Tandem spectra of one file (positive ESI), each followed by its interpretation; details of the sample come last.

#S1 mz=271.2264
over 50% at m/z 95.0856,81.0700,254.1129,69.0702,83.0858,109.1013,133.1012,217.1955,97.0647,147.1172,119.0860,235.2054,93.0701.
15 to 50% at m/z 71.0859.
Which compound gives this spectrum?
Composition C16H31O3+; not identified further. Retention time: 5.9 min.
Fragment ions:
  m/z 69.0702 C5H9+
  m/z 71.0859 C5H11+
  m/z 81.0700 C6H9+
  m/z 83.0858 C6H11+
  m/z 93.0701 C7H9+
  m/z 95.0856 C7H11+
  m/z 97.0647 C6H9O+
  m/z 109.1013 C8H13+
  m/z 119.0860 C9H11+
  m/z 147.1172 C11H15+
  m/z 217.1955 C16H25+
  m/z 235.2054 C16H27O+

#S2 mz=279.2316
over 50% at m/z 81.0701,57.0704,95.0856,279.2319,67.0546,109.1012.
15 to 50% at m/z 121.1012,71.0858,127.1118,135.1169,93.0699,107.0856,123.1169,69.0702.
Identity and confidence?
Composition C18H31O2+; not identified further. Retention time: 5.9 min.
Fragment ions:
  m/z 57.0704 C4H9+
  m/z 67.0546 C5H7+
  m/z 69.0702 C5H9+
  m/z 71.0858 C5H11+
  m/z 81.0701 C6H9+
  m/z 93.0699 C7H9+
  m/z 95.0856 C7H11+
  m/z 107.0856 C8H11+
  m/z 109.1012 C8H13+
  m/z 123.1169 C9H15+
  m/z 127.1118 C8H15O+
  m/z 135.1169 C10H15+
  m/z 279.2319 C18H31O2+ (precursor)

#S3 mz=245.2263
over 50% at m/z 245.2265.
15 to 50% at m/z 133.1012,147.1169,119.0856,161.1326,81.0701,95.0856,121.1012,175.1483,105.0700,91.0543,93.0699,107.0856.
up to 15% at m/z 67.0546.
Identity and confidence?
Composition C18H29+; not identified further. Retention time: 6.0 min.
Fragment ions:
  m/z 67.0546 C5H7+
  m/z 81.0701 C6H9+
  m/z 91.0543 C7H7+
  m/z 93.0699 C7H9+
  m/z 95.0856 C7H11+
  m/z 105.0700 C8H9+
  m/z 107.0856 C8H11+
  m/z 119.0856 C9H11+
  m/z 147.1169 C11H15+
  m/z 161.1326 C12H17+
  m/z 175.1483 C13H19+
  m/z 245.2265 C18H29+ (precursor)

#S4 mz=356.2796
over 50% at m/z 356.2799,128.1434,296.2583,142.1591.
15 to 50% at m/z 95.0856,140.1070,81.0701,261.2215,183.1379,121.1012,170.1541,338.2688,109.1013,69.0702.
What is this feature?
Likely formula C20H37NO4 ([M+H]+, ion C20H38NO4+). Retention time: 6.0 min.
Fragment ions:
  m/z 69.0702 C5H9+
  m/z 81.0701 C6H9+
  m/z 95.0856 C7H11+
  m/z 109.1013 C8H13+
  m/z 128.1434 C8H18N+
  m/z 140.1070 C8H14NO+
  m/z 142.1591 C9H20N+
  m/z 170.1541 C10H20NO+
  m/z 183.1379 C11H19O2+
  m/z 261.2215 C18H29O+
  m/z 296.2583 C18H34NO2+
  m/z 338.2688 C20H36NO3+
  m/z 356.2799 C20H38NO4+ (precursor)

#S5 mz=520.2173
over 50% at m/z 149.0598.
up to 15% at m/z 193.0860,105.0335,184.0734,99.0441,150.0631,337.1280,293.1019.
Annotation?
Likely formula C26H30O10 ([M+NH4]+, ion C26H34NO10+). Class: Benzene and substituted derivatives. Retention time: 6.0 min.
Ranked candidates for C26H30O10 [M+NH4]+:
  0.23 O=C(CCC(=O)OCCOCCOC(=O)c1ccccc1)OCCOCCOC(=O)c1ccccc1 (in silico)
  0.77 other
Fragment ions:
  m/z 99.0441 C5H7O2+
  m/z 105.0335 C7H5O+
  m/z 149.0598 C9H9O2+
  m/z 184.0734 C9H12O4+•
  m/z 193.0860 C11H13O3+

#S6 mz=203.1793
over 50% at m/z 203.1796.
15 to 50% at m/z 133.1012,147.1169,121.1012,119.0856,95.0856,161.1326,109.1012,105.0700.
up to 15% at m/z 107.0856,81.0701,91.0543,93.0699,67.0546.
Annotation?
Composition C15H23+; not identified further. Retention time: 6.0 min.
Fragment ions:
  m/z 67.0546 C5H7+
  m/z 81.0701 C6H9+
  m/z 91.0543 C7H7+
  m/z 93.0699 C7H9+
  m/z 95.0856 C7H11+
  m/z 105.0700 C8H9+
  m/z 107.0856 C8H11+
  m/z 109.1012 C8H13+
  m/z 119.0856 C9H11+
  m/z 147.1169 C11H15+
  m/z 161.1326 C12H17+
  m/z 203.1796 C15H23+ (precursor)

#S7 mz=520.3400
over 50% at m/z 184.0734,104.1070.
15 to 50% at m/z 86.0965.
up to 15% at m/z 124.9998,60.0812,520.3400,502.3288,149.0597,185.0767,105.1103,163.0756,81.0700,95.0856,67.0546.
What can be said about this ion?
Level 3: LPC 18:2 | C26H50NO7P | [M+H]+. Retention time: 6.0 min.
Fragment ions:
  m/z 60.0812 C3H10N+
  m/z 86.0965 C5H12N+
  m/z 104.1070 C5H14NO+
  m/z 124.9998 C2H6O4P+
  m/z 184.0734 C5H15NO4P+
  m/z 520.3400 C26H51NO7P+ (precursor)

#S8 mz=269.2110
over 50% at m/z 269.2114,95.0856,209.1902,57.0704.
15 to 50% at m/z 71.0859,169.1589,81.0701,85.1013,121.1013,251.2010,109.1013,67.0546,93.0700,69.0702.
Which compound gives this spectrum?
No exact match. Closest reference: 8-hydroxy-8-(3-octyloxiran-2-yl)octanoic acid, CCCCCCCCC1OC1C(O)CCCCCCC(=O)O ([M+H-H2O]+ 297.2424), shifted by -28.0313 (-C2H4). That gives C16H29O3+. Treat the relationship as a lead only. Retention time: 6.0 min.
Fragment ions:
  m/z 57.0704 C4H9+
  m/z 67.0546 C5H7+
  m/z 69.0702 C5H9+
  m/z 71.0859 C5H11+
  m/z 81.0701 C6H9+
  m/z 85.1013 C6H13+
  m/z 93.0700 C7H9+
  m/z 95.0856 C7H11+
  m/z 109.1013 C8H13+
  m/z 251.2010 C16H27O2+
  m/z 269.2114 C16H29O3+ (precursor)

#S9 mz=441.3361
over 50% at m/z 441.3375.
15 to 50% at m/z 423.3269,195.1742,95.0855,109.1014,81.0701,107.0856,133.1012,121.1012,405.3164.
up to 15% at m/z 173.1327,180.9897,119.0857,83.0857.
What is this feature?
Composition C29H45O3+; not identified further. Retention time: 6.0 min.
Fragment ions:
  m/z 81.0701 C6H9+
  m/z 83.0857 C6H11+
  m/z 95.0855 C7H11+
  m/z 107.0856 C8H11+
  m/z 109.1014 C8H13+
  m/z 119.0857 C9H11+
  m/z 173.1327 C13H17+
  m/z 195.1742 C13H23O+
  m/z 405.3164 C29H41O+
  m/z 423.3269 C29H43O2+
  m/z 441.3375 C29H45O3+ (precursor)

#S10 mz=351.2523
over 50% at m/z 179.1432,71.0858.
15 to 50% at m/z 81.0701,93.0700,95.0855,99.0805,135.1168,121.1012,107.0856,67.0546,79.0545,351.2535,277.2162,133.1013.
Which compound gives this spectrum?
Composition C21H35O4+; not identified further. Retention time: 6.1 min.
Fragment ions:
  m/z 67.0546 C5H7+
  m/z 71.0858 C5H11+
  m/z 79.0545 C6H7+
  m/z 81.0701 C6H9+
  m/z 93.0700 C7H9+
  m/z 95.0855 C7H11+
  m/z 99.0805 C6H11O+
  m/z 107.0856 C8H11+
  m/z 135.1168 C10H15+
  m/z 179.1432 C12H19O+
  m/z 277.2162 C18H29O2+
  m/z 351.2535 C21H35O4+ (precursor)

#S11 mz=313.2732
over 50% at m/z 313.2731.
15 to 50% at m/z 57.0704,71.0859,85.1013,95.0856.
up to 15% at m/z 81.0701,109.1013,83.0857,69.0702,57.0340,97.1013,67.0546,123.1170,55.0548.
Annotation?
Composition C19H37O3+; not identified further. Class: Glycerolipids. Retention time: 6.1 min.
Fragment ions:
  m/z 55.0548 C4H7+
  m/z 57.0340 C3H5O+
  m/z 57.0704 C4H9+
  m/z 67.0546 C5H7+
  m/z 69.0702 C5H9+
  m/z 71.0859 C5H11+
  m/z 81.0701 C6H9+
  m/z 83.0857 C6H11+
  m/z 85.1013 C6H13+
  m/z 95.0856 C7H11+
  m/z 97.1013 C7H13+
  m/z 109.1013 C8H13+
  m/z 123.1170 C9H15+
  m/z 313.2731 C19H37O3+ (precursor)

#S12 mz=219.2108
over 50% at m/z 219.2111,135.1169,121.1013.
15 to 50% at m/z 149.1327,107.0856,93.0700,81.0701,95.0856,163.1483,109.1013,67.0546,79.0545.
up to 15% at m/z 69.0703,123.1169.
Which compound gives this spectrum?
Composition C16H27+; not identified further. Retention time: 6.1 min.
Fragment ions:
  m/z 67.0546 C5H7+
  m/z 69.0703 C5H9+
  m/z 79.0545 C6H7+
  m/z 81.0701 C6H9+
  m/z 93.0700 C7H9+
  m/z 95.0856 C7H11+
  m/z 107.0856 C8H11+
  m/z 109.1013 C8H13+
  m/z 123.1169 C9H15+
  m/z 135.1169 C10H15+
  m/z 149.1327 C11H17+
  m/z 163.1483 C12H19+
  m/z 219.2111 C16H27+ (precursor)

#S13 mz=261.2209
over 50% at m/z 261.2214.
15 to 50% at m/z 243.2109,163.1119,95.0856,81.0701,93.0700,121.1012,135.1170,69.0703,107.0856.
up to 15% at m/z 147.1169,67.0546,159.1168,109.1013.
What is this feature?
Composition C18H29O+; not identified further. Retention time: 6.1 min.
Fragment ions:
  m/z 67.0546 C5H7+
  m/z 69.0703 C5H9+
  m/z 81.0701 C6H9+
  m/z 93.0700 C7H9+
  m/z 95.0856 C7H11+
  m/z 107.0856 C8H11+
  m/z 109.1013 C8H13+
  m/z 135.1170 C10H15+
  m/z 147.1169 C11H15+
  m/z 159.1168 C12H15+
  m/z 163.1119 C11H15O+
  m/z 243.2109 C18H27+
  m/z 261.2214 C18H29O+ (precursor)

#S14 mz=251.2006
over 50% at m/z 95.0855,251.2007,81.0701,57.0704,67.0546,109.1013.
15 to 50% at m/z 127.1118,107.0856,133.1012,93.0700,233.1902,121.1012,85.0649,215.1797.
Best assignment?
Composition C16H27O2+; not identified further. Co-elutes with S8, which gives this ion as a fragment: possibly formed in the source. Retention time: 6.1 min.
Fragment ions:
  m/z 57.0704 C4H9+
  m/z 67.0546 C5H7+
  m/z 81.0701 C6H9+
  m/z 85.0649 C5H9O+
  m/z 93.0700 C7H9+
  m/z 95.0855 C7H11+
  m/z 107.0856 C8H11+
  m/z 109.1013 C8H13+
  m/z 127.1118 C8H15O+
  m/z 215.1797 C16H23+
  m/z 233.1902 C16H25O+
  m/z 251.2007 C16H27O2+ (precursor)

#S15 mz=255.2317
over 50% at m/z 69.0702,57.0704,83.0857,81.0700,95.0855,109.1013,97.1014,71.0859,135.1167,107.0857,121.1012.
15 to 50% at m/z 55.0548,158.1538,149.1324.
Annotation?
Composition C16H31O2+; not identified further. Class: Fatty Acyls. Retention time: 6.1 min.
Fragment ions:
  m/z 55.0548 C4H7+
  m/z 57.0704 C4H9+
  m/z 69.0702 C5H9+
  m/z 71.0859 C5H11+
  m/z 81.0700 C6H9+
  m/z 83.0857 C6H11+
  m/z 95.0855 C7H11+
  m/z 97.1014 C7H13+
  m/z 107.0857 C8H11+
  m/z 109.1013 C8H13+
  m/z 135.1167 C10H15+

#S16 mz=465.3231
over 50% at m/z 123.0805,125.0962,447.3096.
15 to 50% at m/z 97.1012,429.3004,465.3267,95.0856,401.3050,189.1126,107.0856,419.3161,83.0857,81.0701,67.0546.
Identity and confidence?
Composition C27H45O6+; not identified further. Retention time: 6.1 min.
Fragment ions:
  m/z 67.0546 C5H7+
  m/z 81.0701 C6H9+
  m/z 83.0857 C6H11+
  m/z 95.0856 C7H11+
  m/z 97.1012 C7H13+
  m/z 107.0856 C8H11+
  m/z 123.0805 C8H11O+
  m/z 189.1126 C9H17O4+
  m/z 401.3050 C26H41O3+
  m/z 419.3161 C26H43O4+
  m/z 429.3004 C27H41O4+
  m/z 447.3096 C27H43O5+
  m/z 465.3267 C27H45O6+ (precursor)

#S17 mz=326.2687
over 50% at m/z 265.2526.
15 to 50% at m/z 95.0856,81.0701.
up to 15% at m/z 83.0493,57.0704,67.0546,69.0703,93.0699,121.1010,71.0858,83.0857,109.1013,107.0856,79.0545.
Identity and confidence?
Composition C19H36NO3+; not identified further. Retention time: 6.1 min.
Fragment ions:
  m/z 57.0704 C4H9+
  m/z 67.0546 C5H7+
  m/z 69.0703 C5H9+
  m/z 71.0858 C5H11+
  m/z 79.0545 C6H7+
  m/z 81.0701 C6H9+
  m/z 83.0493 C5H7O+
  m/z 83.0857 C6H11+
  m/z 93.0699 C7H9+
  m/z 95.0856 C7H11+
  m/z 107.0856 C8H11+
  m/z 109.1013 C8H13+
  m/z 265.2526 C18H33O+

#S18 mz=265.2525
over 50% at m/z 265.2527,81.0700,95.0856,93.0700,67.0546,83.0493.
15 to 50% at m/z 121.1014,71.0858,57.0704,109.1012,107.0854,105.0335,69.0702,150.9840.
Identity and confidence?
Composition C18H33O+; not identified further. Possibly an in-source product of S17. Retention time: 6.1 min.
Fragment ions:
  m/z 57.0704 C4H9+
  m/z 67.0546 C5H7+
  m/z 69.0702 C5H9+
  m/z 71.0858 C5H11+
  m/z 81.0700 C6H9+
  m/z 83.0493 C5H7O+
  m/z 93.0700 C7H9+
  m/z 95.0856 C7H11+
  m/z 107.0854 C8H11+
  m/z 109.1012 C8H13+
  m/z 265.2527 C18H33O+ (precursor)

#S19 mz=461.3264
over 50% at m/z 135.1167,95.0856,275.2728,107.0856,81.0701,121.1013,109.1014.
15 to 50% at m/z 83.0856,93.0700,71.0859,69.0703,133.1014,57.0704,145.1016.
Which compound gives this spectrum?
Precursor ion composition C28H45O5+; no structure assigned. Retention time: 6.2 min.
Fragment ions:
  m/z 57.0704 C4H9+
  m/z 69.0703 C5H9+
  m/z 71.0859 C5H11+
  m/z 81.0701 C6H9+
  m/z 83.0856 C6H11+
  m/z 93.0700 C7H9+
  m/z 95.0856 C7H11+
  m/z 107.0856 C8H11+
  m/z 109.1014 C8H13+
  m/z 135.1167 C10H15+
  m/z 145.1016 C11H13+
  m/z 275.2728 C20H35+

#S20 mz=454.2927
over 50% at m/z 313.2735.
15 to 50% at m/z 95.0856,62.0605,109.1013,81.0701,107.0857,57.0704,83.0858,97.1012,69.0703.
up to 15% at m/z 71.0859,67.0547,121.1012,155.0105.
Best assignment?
[M+H]+ of LPE 16:0, C21H44NO7P (rule-based lipid annotation). Retention time: 6.2 min.
Fragment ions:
  m/z 57.0704 C4H9+
  m/z 62.0605 C2H8NO+
  m/z 67.0547 C5H7+
  m/z 69.0703 C5H9+
  m/z 71.0859 C5H11+
  m/z 81.0701 C6H9+
  m/z 83.0858 C6H11+
  m/z 95.0856 C7H11+
  m/z 97.1012 C7H13+
  m/z 107.0857 C8H11+
  m/z 109.1013 C8H13+
  m/z 155.0105 C3H8O5P+
  m/z 313.2735 C19H37O3+

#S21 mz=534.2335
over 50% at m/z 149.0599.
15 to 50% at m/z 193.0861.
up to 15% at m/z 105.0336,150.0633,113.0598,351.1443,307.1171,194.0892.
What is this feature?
Likely formula C27H32O10 ([M+NH4]+, ion C27H36NO10+). Class: Benzene and substituted derivatives. Retention time: 6.2 min.
Ranked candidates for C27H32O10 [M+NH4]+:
  0.20 O=C(CCCC(=O)OCCOCCOC(=O)c1ccccc1)OCCOCCOC(=O)c1ccccc1 (in silico)
  0.80 other
Fragment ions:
  m/z 105.0336 C7H5O+
  m/z 113.0598 C6H9O2+
  m/z 149.0599 C9H9O2+
  m/z 193.0861 C11H13O3+

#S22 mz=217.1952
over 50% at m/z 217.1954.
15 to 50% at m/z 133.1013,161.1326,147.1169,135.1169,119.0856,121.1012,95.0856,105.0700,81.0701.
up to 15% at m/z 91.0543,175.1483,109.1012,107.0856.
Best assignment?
Composition C16H25+; not identified further. Retention time: 6.2 min.
Fragment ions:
  m/z 81.0701 C6H9+
  m/z 91.0543 C7H7+
  m/z 95.0856 C7H11+
  m/z 105.0700 C8H9+
  m/z 107.0856 C8H11+
  m/z 109.1012 C8H13+
  m/z 119.0856 C9H11+
  m/z 135.1169 C10H15+
  m/z 147.1169 C11H15+
  m/z 161.1326 C12H17+
  m/z 175.1483 C13H19+
  m/z 217.1954 C16H25+ (precursor)

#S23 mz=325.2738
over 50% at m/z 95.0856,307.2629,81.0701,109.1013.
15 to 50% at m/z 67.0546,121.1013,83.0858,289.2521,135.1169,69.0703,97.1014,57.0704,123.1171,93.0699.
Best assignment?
Composition C20H37O3+; not identified further. Retention time: 6.3 min.
Fragment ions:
  m/z 57.0704 C4H9+
  m/z 67.0546 C5H7+
  m/z 69.0703 C5H9+
  m/z 81.0701 C6H9+
  m/z 83.0858 C6H11+
  m/z 93.0699 C7H9+
  m/z 95.0856 C7H11+
  m/z 97.1014 C7H13+
  m/z 109.1013 C8H13+
  m/z 123.1171 C9H15+
  m/z 135.1169 C10H15+
  m/z 289.2521 C20H33O+
  m/z 307.2629 C20H35O2+

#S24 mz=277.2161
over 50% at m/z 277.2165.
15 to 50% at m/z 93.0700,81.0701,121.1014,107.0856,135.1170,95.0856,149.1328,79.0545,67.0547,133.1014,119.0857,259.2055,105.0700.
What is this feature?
Composition C18H29O2+; not identified further. Retention time: 6.3 min.
Fragment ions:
  m/z 67.0547 C5H7+
  m/z 79.0545 C6H7+
  m/z 81.0701 C6H9+
  m/z 93.0700 C7H9+
  m/z 95.0856 C7H11+
  m/z 105.0700 C8H9+
  m/z 107.0856 C8H11+
  m/z 119.0857 C9H11+
  m/z 135.1170 C10H15+
  m/z 149.1328 C11H17+
  m/z 259.2055 C18H27O+
  m/z 277.2165 C18H29O2+ (precursor)

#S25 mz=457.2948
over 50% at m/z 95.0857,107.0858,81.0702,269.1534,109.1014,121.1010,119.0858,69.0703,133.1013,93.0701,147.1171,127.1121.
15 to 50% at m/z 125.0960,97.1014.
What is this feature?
Tentative composition C28H41O5+. Retention time: 6.3 min.
Fragment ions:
  m/z 69.0703 C5H9+
  m/z 81.0702 C6H9+
  m/z 93.0701 C7H9+
  m/z 95.0857 C7H11+
  m/z 97.1014 C7H13+
  m/z 107.0858 C8H11+
  m/z 109.1014 C8H13+
  m/z 119.0858 C9H11+
  m/z 127.1121 C8H15O+
  m/z 147.1171 C11H15+
  m/z 269.1534 C18H21O2+

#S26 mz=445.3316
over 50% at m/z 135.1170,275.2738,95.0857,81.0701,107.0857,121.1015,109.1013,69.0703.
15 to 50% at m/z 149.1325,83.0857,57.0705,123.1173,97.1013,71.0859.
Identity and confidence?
Composition C28H45O4+; not identified further. Retention time: 6.3 min.
Fragment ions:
  m/z 57.0705 C4H9+
  m/z 69.0703 C5H9+
  m/z 71.0859 C5H11+
  m/z 81.0701 C6H9+
  m/z 83.0857 C6H11+
  m/z 95.0857 C7H11+
  m/z 97.1013 C7H13+
  m/z 107.0857 C8H11+
  m/z 109.1013 C8H13+
  m/z 123.1173 C9H15+
  m/z 135.1170 C10H15+
  m/z 149.1325 C11H17+
  m/z 275.2738 C20H35+

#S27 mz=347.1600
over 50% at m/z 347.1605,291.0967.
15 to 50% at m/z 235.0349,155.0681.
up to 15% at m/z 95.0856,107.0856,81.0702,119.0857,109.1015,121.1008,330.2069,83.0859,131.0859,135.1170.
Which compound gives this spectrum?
Likely formula C14H29O6P ([M+Na]+, ion C14H29NaO6P+). Retention time: 6.3 min.
Ranked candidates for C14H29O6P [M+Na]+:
  0.17 CCCCOC(=O)COP(=O)(OCCCC)OCCCC (in silico)
  0.83 other
Fragment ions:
  m/z 81.0702 C6H9+
  m/z 83.0859 C6H11+
  m/z 95.0856 C7H11+
  m/z 107.0856 C8H11+
  m/z 109.1015 C8H13+
  m/z 119.0857 C9H11+
  m/z 131.0859 C10H11+
  m/z 135.1170 C10H15+
  m/z 155.0681 C6H12NaO3+
  m/z 235.0349 C6H13NaO6P+
  m/z 291.0967 C10H21NaO6P+
  m/z 347.1605 C14H29NaO6P+ (precursor)

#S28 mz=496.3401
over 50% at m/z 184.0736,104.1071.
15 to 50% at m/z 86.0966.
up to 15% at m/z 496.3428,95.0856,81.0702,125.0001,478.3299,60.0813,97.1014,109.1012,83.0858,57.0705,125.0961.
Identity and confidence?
LPC 16:0, C24H50NO7P, [M+H]+; lysophosphatidylcholine by its class-specific fragments. Retention time: 6.3 min.
Fragment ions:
  m/z 60.0813 C3H10N+
  m/z 81.0702 C6H9+
  m/z 86.0966 C5H12N+
  m/z 95.0856 C7H11+
  m/z 97.1014 C7H13+
  m/z 104.1071 C5H14NO+
  m/z 109.1012 C8H13+
  m/z 125.0001 C2H6O4P+
  m/z 184.0736 C5H15NO4P+
  m/z 478.3299 C24H49NO6P+
  m/z 496.3428 C24H51NO7P+ (precursor)

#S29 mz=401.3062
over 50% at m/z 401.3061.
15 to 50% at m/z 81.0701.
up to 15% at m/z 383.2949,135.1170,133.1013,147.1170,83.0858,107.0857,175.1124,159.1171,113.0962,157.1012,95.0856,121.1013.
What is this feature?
Level 3: related to the [M+H-H2O]+ ion of a known compound, CCOC(=O)CCC(C)C1CCC2C3CCC4CC(O)CCC4(C)C3CC(O)C12C, with -H2 (-2.0157 Da). That gives C26H41O3+. The link is tentative. Retention time: 6.3 min.
Fragment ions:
  m/z 81.0701 C6H9+
  m/z 83.0858 C6H11+
  m/z 95.0856 C7H11+
  m/z 107.0857 C8H11+
  m/z 135.1170 C10H15+
  m/z 147.1170 C11H15+
  m/z 157.1012 C12H13+
  m/z 159.1171 C12H15+
  m/z 175.1124 C12H15O+
  m/z 383.2949 C26H39O2+
  m/z 401.3061 C26H41O3+ (precursor)

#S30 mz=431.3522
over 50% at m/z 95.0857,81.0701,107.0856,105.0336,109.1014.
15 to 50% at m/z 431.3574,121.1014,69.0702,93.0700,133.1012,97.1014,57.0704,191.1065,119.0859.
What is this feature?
Composition C28H47O3+; not identified further. Retention time: 6.4 min.
Fragment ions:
  m/z 57.0704 C4H9+
  m/z 69.0702 C5H9+
  m/z 81.0701 C6H9+
  m/z 93.0700 C7H9+
  m/z 95.0857 C7H11+
  m/z 97.1014 C7H13+
  m/z 105.0336 C7H5O+
  m/z 107.0856 C8H11+
  m/z 109.1014 C8H13+
  m/z 119.0859 C9H11+
  m/z 191.1065 C12H15O2+
  m/z 431.3574 C28H47O3+ (precursor)

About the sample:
Source: Homo sapiens
Acquired on: Q Exactive
Preparation in this study: Swabs extracted with 100% water, 50% or 90% ethanol, or 50% or 90% methanol; C18 reversed-phase UHPLC, Q Exactive, positive mode LC-MS/MS.
Material: feces
Swab type: S3
Extract: 90% methanol
Method: C18 RP-UHPLC Q Exactive positive
Study: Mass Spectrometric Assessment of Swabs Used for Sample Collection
Keywords: Swab, metabolomics, GNPS, feces
